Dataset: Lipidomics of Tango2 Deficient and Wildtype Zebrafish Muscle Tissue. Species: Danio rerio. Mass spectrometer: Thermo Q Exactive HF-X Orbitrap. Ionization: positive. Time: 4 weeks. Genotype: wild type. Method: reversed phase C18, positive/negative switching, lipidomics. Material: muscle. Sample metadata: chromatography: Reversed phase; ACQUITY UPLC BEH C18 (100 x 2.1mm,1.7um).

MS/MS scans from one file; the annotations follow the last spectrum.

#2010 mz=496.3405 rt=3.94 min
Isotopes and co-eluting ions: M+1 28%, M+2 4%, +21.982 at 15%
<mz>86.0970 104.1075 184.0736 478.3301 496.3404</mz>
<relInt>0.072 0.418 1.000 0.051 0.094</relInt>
<ann>"C5H12N+" "C5H14NO+" "C5H15NO4P+" "C24H49NO6P+ (H2O lost)" "precursor"</ann>
#2011 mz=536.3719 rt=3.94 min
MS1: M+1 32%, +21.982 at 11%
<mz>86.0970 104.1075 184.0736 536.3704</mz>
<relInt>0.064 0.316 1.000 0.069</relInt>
<ann>"C5H12N+" "C5H14NO+" "C5H15NO4P+" "precursor"</ann>
#2012 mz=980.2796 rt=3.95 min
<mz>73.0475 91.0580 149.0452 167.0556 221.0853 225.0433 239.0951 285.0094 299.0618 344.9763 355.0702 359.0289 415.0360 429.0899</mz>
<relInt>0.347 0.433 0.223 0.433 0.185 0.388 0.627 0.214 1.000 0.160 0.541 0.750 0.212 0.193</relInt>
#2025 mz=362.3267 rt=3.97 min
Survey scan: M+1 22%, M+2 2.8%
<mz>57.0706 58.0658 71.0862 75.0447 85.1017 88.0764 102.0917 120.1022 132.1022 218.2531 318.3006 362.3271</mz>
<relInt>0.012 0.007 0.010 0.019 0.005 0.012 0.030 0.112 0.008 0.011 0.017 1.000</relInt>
<ann>"C4H9+" "C3H8N+" "C5H11+" "C3H7O2+" "C6H13+" "C4H10NO+" "C5H12NO+" "C5H14NO2+" "C6H14NO2+" "" "C18H40NO3+ (C2H4O lost)" "precursor"</ann>
#2037 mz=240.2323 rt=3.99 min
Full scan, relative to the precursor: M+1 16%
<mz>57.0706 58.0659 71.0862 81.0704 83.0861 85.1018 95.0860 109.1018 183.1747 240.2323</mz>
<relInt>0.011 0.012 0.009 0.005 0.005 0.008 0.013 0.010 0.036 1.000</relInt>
<ann>"C4H9+ (C11H21NO lost)" "C3H8N+ (C12H22O lost)" "C5H11+ (C10H19NO lost)" "C6H9+ (C9H21NO lost)" "C6H11+ (C9H19NO lost)" "C6H13+ (C9H17NO lost)" "C7H11+ (C8H19NO lost)" "C8H13+ (C7H17NO lost)" "C12H23O+ (C3H7N lost)" "precursor"</ann>
#2048 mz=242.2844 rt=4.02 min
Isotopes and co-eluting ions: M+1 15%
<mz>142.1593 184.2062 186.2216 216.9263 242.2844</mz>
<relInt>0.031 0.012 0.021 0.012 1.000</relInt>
<ann>"C9H20N+ (C7H16 lost)" "C12H26N+ (C4H10 lost)" "C12H28N+ (C4H8 lost)" "" "precursor"</ann>
#2073 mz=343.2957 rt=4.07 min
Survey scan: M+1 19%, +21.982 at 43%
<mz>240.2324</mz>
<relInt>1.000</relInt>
<ann>"C15H30NO+ (C4H9NO2 lost)"</ann>
#2082 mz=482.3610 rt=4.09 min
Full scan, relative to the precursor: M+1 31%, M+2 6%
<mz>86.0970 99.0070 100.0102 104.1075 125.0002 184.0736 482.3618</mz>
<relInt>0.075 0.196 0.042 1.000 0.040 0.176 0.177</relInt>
<ann>"C5H12N+" "" "" "C5H14NO+" "C2H6O4P+" "C5H15NO4P+" "precursor"</ann>

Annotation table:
2010 (496.3405): Level 3: LPC 16:0 | C24H50NO7P | [M+H]+. The spectrum gives chain length, not branching or attachment site.
2011 (536.3719): LPC 19:1, C27H54NO7P, [M+H]+; lysophosphatidylcholine by its class-specific fragments. Double-bond position and branching are not determined.
2012 (980.2796): Unassigned.
2025 (362.3267): Ion formula C20H44NO4+; adduct and structure open. Class: Organonitrogen compounds.
2037 (240.2323): Ion formula C15H30NO+; adduct and structure open.
2048 (242.2844): Ion formula C16H36N+; adduct and structure open. Class: Organonitrogen compounds.
2073 (343.2957): Ion formula C19H39N2O3+; adduct and structure open. Class: Carboxylic acids and derivatives.
2082 (482.3610): LPC O-16:0, C24H52NO6P, [M+H]+ (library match). The spectrum gives chain length, not branching or attachment site. Compound class: ether lysophosphatidylcholine.
